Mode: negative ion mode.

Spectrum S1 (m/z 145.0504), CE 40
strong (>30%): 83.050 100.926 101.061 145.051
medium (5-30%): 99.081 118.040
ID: Ion formula C6H9O4-; adduct and structure open. Class: Fatty Acyls. Confidence 1.00. Retention 23.8 min.
Assigned peaks: 145.051 C6H9O4- (precursor); 101.061 C5H9O2- (loss of CO2); 83.050 C5H7O- (loss of CH2O3)

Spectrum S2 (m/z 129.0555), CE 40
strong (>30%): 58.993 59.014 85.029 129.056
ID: Ion formula C6H9O3-; adduct and structure open. Confidence 1.00. Retention 23.8 min.
Assigned peaks: 129.056 C6H9O3- (precursor); 85.029 C4H5O2- (loss of C2H4O); 59.014 C2H3O2- (loss of C4H6O)

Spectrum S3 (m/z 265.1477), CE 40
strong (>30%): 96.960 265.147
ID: C12H25O4S-; most likely C12H26O4S as [M-H]-. No structure assigned. Confidence 0.90. Retention 23.8 min.
Assigned peaks: 265.147 C12H25O4S- (precursor); 96.960 HO4S-
Ranked candidates for C12H26O4S [M-H]-: Dodecyl sulfate, CCCCCCCCCCCCOS(=O)(=O)O 30%; dodecan-5-yl hydrogen sulfate, CCCCCCCC(CCCC)OS(=O)(=O)O 5%; 2-butyloctyl hydrogen sulfate, CCCCCCC(CCCC)COS(=O)(=O)O 4%; dodecan-4-yl hydrogen sulfate, CCCCCCCCC(CCC)OS(=O)(=O)O 4%; something else 57%

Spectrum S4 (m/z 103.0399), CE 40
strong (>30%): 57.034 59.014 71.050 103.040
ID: Ion formula C4H7O3-; adduct and structure open. Confidence 1.00. Retention 23.8 min.
Assigned peaks: 103.040 C4H7O3- (precursor); 59.014 C2H3O2- (loss of C2H4O); 57.034 C3H5O- (loss of CH2O2)

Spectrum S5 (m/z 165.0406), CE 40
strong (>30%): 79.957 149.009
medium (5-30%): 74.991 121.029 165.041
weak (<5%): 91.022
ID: Unassigned. Retention 23.8 min.

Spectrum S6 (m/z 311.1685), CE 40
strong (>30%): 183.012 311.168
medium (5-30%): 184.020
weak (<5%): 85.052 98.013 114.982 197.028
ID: Ion formula C17H27O3S-; adduct and structure open. Class: Benzene and substituted derivatives. Confidence 1.00. Retention 23.8 min.
Assigned peaks: 311.168 C17H27O3S- (precursor); 197.028 C9H9O3S-; 184.020 C8H8O3S-•; 183.012 C8H7O3S-

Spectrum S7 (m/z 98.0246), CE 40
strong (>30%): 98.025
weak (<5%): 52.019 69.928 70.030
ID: Ion formula C4H4NO2-; adduct and structure open. Confidence 0.99. Retention 23.8 min.
Assigned peaks: 98.025 C4H4NO2- (precursor); 70.030 C3H4NO- (loss of CO); 52.019 C3H2N- (loss of CH2O2)

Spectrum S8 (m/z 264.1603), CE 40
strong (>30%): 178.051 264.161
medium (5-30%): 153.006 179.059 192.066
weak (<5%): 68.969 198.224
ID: C15H22NO3-; most likely C15H23NO3 as [M-H]-. No structure assigned. Confidence 0.98. Retention 23.8 min.
Assigned peaks: 264.161 C15H22NO3- (precursor); 192.066 C10H10NO3- (loss of C5H12); 179.059 C9H9NO3-•; 178.051 C9H8NO3- (loss of C6H14)

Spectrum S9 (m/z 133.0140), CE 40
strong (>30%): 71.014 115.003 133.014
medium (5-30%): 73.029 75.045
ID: Ion formula C4H5O5-; adduct and structure open. Confidence 1.00. Retention 23.8 min.
Assigned peaks: 133.014 C4H5O5- (precursor); 115.003 C4H3O4- (loss of H2O); 71.014 C3H3O2- (loss of CH2O3)

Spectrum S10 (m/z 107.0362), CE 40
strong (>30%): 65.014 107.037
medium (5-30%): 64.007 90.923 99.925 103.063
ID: C4H3N4-; most likely C4H4N4 as [M-H]-. No structure assigned. Confidence 0.97. Retention 23.9 min.
Assigned peaks: 107.037 C4H3N4- (precursor); 65.014 C3HN2- (loss of CH2N2); 64.007 C3N2-•

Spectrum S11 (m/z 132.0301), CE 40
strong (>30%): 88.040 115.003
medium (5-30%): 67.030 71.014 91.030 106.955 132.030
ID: Ion formula C4H6NO4-; adduct and structure open. Confidence 1.00. Retention 23.9 min.
Assigned peaks: 132.030 C4H6NO4- (precursor); 115.003 C4H3O4- (loss of NH3); 88.040 C3H6NO2- (loss of CO2); 71.014 C3H3O2- (loss of CH3NO2)

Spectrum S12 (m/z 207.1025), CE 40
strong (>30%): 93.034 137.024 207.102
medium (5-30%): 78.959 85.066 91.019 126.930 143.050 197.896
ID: C12H15O3-; most likely C12H16O3 as [M-H]-. No structure assigned. Confidence 1.00. Retention 23.9 min.
Assigned peaks: 207.102 C12H15O3- (precursor); 143.050 C10H7O- (loss of C2H8O2); 137.024 C7H5O3- (loss of C5H10); 93.034 C6H5O-; 85.066 C5H9O-
Ranked candidates for C12H16O3 [M-H]-: Isoamyl salicylate, CC(C)CCOC(=O)c1ccccc1O 36%; Amyl salicylate, CCCCCOC(=O)c1ccccc1O 21%; 2-methylbutyl 2-hydroxybenzoate, CCC(C)COC(=O)c1ccccc1O 4%; something else 39%

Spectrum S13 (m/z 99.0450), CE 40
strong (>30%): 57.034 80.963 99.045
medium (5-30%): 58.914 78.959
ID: C5H7O2-; most likely C5H8O2 as [M-H]-. No structure assigned. Confidence 0.97. Retention 23.9 min.
Assigned peaks: 99.045 C5H7O2- (precursor); 57.034 C3H5O- (loss of C2H2O)
Ranked candidates for C5H8O2 [M-H]-: penta-1,4-diene-2,4-diol, C=C(O)CC(=C)O 30%; something else 70%

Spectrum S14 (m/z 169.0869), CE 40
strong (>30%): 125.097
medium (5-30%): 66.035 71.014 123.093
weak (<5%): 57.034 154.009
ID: C9H13O3-; most likely C9H14O3 as [M-H]-. No structure assigned. Confidence 0.96. Retention 23.9 min.
Assigned peaks: 125.097 C8H13O- (loss of CO2); 71.014 C3H3O2- (loss of C6H10O); 57.034 C3H5O-
Ranked candidates for C9H14O3 [M-H]-: CC(=O)C1CC(C(=O)O)C1(C)C 7%; 2,2-dimethyl-4-oxocyclohexane-1-carboxylic acid, CC1(C)CC(=O)CCC1C(=O)O 7%; 3,3-dimethyl-4-oxocyclohexane-1-carboxylic acid, CC1(C)CC(C(=O)O)CCC1=O 5%; 2,2-dimethyl-5-oxocyclohexane-1-carboxylic acid, CC1(C)CCC(=O)CC1C(=O)O 4%; 1-methyl-2-oxabicyclo[2.2.2]octane-3-carboxylic acid, CC12CCC(CC1)C(C(=O)O)O2 3%; something else 74%

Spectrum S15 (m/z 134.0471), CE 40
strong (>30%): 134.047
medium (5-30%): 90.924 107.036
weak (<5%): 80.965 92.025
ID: Ion formula C5H4N5-; adduct and structure open. Confidence 1.00. Retention 23.9 min.
Assigned peaks: 134.047 C5H4N5- (precursor); 107.036 C4H3N4- (loss of HCN); 92.025 C4H2N3- (loss of CH2N2)

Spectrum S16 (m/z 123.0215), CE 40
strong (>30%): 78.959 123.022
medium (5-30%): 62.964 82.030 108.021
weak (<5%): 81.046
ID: C3H8O3P-; most likely C3H9O3P as [M-H]-. No structure assigned. Confidence 0.97. Retention 23.9 min.
Assigned peaks: 123.022 C3H8O3P- (precursor); 78.959 O3P- (loss of C3H8)
Ranked candidates for C3H9O3P [M-H]-: propylphosphonic acid, CCCP(=O)(O)O 28%; propan-2-ylphosphonic acid, CC(C)P(=O)(O)O 9%; something else 63%

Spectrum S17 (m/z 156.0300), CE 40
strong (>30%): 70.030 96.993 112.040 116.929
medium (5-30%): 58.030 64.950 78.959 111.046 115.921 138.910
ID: Ion formula C6H6NO4-; adduct and structure open. Confidence 1.00. Retention 24.0 min.
Assigned peaks: 112.040 C5H6NO2- (loss of CO2); 96.993 C4HO3- (loss of C2H5NO); 70.030 C3H4NO- (loss of C3H2O3); 58.030 C2H4NO- (loss of C4H2O3)

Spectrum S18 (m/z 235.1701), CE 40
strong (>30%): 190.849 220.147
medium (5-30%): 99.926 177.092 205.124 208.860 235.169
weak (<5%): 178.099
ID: C15H23O2-; most likely C15H24O2 as [M-H]-. No structure assigned. Class: Phenols. Confidence 1.00. Retention 24.0 min.
Assigned peaks: 235.169 C15H23O2- (precursor); 220.147 C14H20O2-•; 205.124 C13H17O2- (loss of C2H6); 177.092 C11H13O2- (loss of C4H10)
Ranked candidates for C15H24O2 [M-H]-: 2,6-di-tert-butyl-4-methoxyphenol, COc1cc(C(C)(C)C)c(O)c(C(C)(C)C)c1 31%; 2,5-Di-tert-butyl-4-methoxyphenol, COc1cc(C(C)(C)C)c(O)cc1C(C)(C)C 16%; something else 53%

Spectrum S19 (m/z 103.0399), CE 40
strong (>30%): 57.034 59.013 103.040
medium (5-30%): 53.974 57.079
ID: Ion formula C4H7O3-; adduct and structure open. Confidence 1.00. Retention 24.0 min.
Assigned peaks: 103.040 C4H7O3- (precursor); 59.013 C2H3O2- (loss of C2H4O); 57.034 C3H5O- (loss of CH2O2)

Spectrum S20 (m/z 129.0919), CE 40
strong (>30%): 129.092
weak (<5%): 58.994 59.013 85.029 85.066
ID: C7H13O2-; most likely C7H14O2 as [M-H]-. No structure assigned. Confidence 0.99. Retention 24.0 min.
Assigned peaks: 129.092 C7H13O2- (precursor); 85.066 C5H9O- (loss of C2H4O); 85.029 C4H5O2- (loss of C3H8); 59.013 C2H3O2- (loss of C5H10)
Ranked candidates for C7H14O2 [M-H]-: 3,4-dimethyl valeric acid, CC(C)C(C)CC(=O)O 5%; 2,2-Dimethylpentanoic acid, CCCC(C)(C)C(=O)O 5%; 2-Ethyl-2-methylbutanoic acid, CCC(C)(CC)C(=O)O 4%; 2,2,3-trimethylbutanoic acid, CC(C)C(C)(C)C(=O)O 4%; something else 82%

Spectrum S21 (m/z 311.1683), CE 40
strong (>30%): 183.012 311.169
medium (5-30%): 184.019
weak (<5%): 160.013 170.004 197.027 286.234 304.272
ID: C17H27O3S-; most likely C17H28O3S as [M-H]-. No structure assigned. Confidence 0.98. Retention 24.0 min.
Assigned peaks: 311.169 C17H27O3S- (precursor); 197.027 C9H9O3S-; 184.019 C8H8O3S-•; 183.012 C8H7O3S-
Ranked candidates for C17H28O3S [M-H]-: 4-undecan-3-ylbenzenesulfonic acid, CCCCCCCCC(CC)c1ccc(S(=O)(=O)O)cc1 13%; 4-undecan-6-ylbenzenesulfonic acid, CCCCCC(CCCCC)c1ccc(S(=O)(=O)O)cc1 11%; C11-LAS, CCCCCCC(CCCC)c1ccc(S(=O)(=O)O)cc1 7%; 4-undecan-2-ylbenzenesulfonic acid, CCCCCCCCCC(C)c1ccc(S(=O)(=O)O)cc1 7%; something else 62%

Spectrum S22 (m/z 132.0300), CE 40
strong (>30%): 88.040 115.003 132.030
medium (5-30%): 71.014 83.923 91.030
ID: Ion formula C4H6NO4-; adduct and structure open. Confidence 1.00. Retention 24.1 min.
Assigned peaks: 132.030 C4H6NO4- (precursor); 115.003 C4H3O4- (loss of NH3); 88.040 C3H6NO2- (loss of CO2); 71.014 C3H3O2- (loss of CH3NO2)

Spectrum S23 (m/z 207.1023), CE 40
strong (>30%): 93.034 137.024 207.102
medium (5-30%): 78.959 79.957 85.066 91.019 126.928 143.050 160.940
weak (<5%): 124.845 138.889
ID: C12H15O3-; most likely C12H16O3 as [M-H]-. No structure assigned. Confidence 1.00. Retention 24.1 min.
Assigned peaks: 207.102 C12H15O3- (precursor); 143.050 C10H7O- (loss of C2H8O2); 137.024 C7H5O3- (loss of C5H10); 93.034 C6H5O-; 85.066 C5H9O-
Ranked candidates for C12H16O3 [M-H]-: Isoamyl salicylate, CC(C)CCOC(=O)c1ccccc1O 36%; Amyl salicylate, CCCCCOC(=O)c1ccccc1O 21%; 2-methylbutyl 2-hydroxybenzoate, CCC(C)COC(=O)c1ccccc1O 4%; something else 39%

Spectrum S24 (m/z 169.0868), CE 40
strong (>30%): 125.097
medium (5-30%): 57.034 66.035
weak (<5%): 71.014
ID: C9H13O3-; most likely C9H14O3 as [M-H]-. No structure assigned. Confidence 0.97. Retention 24.1 min.
Assigned peaks: 125.097 C8H13O- (loss of CO2); 71.014 C3H3O2- (loss of C6H10O); 57.034 C3H5O-
Ranked candidates for C9H14O3 [M-H]-: CC(=O)C1CC(C(=O)O)C1(C)C 7%; 2,2-dimethyl-4-oxocyclohexane-1-carboxylic acid, CC1(C)CC(=O)CCC1C(=O)O 7%; 3,3-dimethyl-4-oxocyclohexane-1-carboxylic acid, CC1(C)CC(C(=O)O)CCC1=O 5%; 2,2-dimethyl-5-oxocyclohexane-1-carboxylic acid, CC1(C)CCC(=O)CC1C(=O)O 4%; 1-methyl-2-oxabicyclo[2.2.2]octane-3-carboxylic acid, CC12CCC(CC1)C(C(=O)O)O2 3%; something else 74%

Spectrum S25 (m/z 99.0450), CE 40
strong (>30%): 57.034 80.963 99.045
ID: C5H7O2-; most likely C5H8O2 as [M-H]-. No structure assigned. Confidence 0.98. Retention 24.1 min.
Assigned peaks: 99.045 C5H7O2- (precursor); 57.034 C3H5O- (loss of C2H2O)
Ranked candidates for C5H8O2 [M-H]-: penta-1,4-diene-2,4-diol, C=C(O)CC(=C)O 30%; something else 70%

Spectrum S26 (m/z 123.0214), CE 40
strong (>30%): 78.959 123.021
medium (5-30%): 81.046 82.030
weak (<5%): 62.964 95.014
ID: C3H8O3P-; most likely C3H9O3P as [M-H]-. No structure assigned. Confidence 0.97. Retention 24.1 min.
Assigned peaks: 123.021 C3H8O3P- (precursor); 78.959 O3P- (loss of C3H8)
Ranked candidates for C3H9O3P [M-H]-: propylphosphonic acid, CCCP(=O)(O)O 28%; propan-2-ylphosphonic acid, CC(C)P(=O)(O)O 9%; something else 63%

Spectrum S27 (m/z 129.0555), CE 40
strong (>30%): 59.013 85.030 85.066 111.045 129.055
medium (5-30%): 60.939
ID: Ion formula C6H9O3-; adduct and structure open. Confidence 1.00. Retention 24.1 min.
Assigned peaks: 129.055 C6H9O3- (precursor); 111.045 C6H7O2- (loss of H2O); 85.066 C5H9O- (loss of CO2); 85.030 C4H5O2- (loss of C2H4O); 59.013 C2H3O2- (loss of C4H6O)

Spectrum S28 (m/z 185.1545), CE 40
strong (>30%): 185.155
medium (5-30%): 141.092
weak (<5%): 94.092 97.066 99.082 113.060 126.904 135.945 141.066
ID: C11H21O2-; most likely C11H22O2 as [M-H]-. No structure assigned. Confidence 0.93. Retention 24.2 min.
Assigned peaks: 185.155 C11H21O2- (precursor); 141.092 C8H13O2- (loss of C3H8); 113.060 C6H9O2- (loss of C5H12); 99.082 C6H11O- (loss of C5H10O); 97.066 C6H9O- (loss of C5H12O)

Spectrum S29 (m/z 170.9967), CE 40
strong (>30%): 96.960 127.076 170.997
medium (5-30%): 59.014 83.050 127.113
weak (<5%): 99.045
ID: Ion formula C3H7O6S-; adduct and structure open. Class: Organic sulfuric acids and derivatives. Confidence 0.91. Retention 24.2 min.
Assigned peaks: 170.997 C3H7O6S- (precursor); 96.960 HO4S- (loss of C3H6O2); 59.014 C2H3O2-

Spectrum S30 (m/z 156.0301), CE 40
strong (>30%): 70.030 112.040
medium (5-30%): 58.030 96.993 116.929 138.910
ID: Ion formula C6H6NO4-; adduct and structure open. Confidence 1.00. Retention 24.2 min.
Assigned peaks: 112.040 C5H6NO2- (loss of CO2); 96.993 C4HO3- (loss of C2H5NO); 70.030 C3H4NO- (loss of C3H2O3); 58.030 C2H4NO- (loss of C4H2O3)

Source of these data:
Acquired on: Thermo Q Exactive HF-X Orbitrap
Run details: method: data-dependent MS/MS, negative mode; run type: pooled QC; chromatography: HILIC; SeQuant ZIC- pHILIC (150 x 2.1mm,5um); material: Brain
Project: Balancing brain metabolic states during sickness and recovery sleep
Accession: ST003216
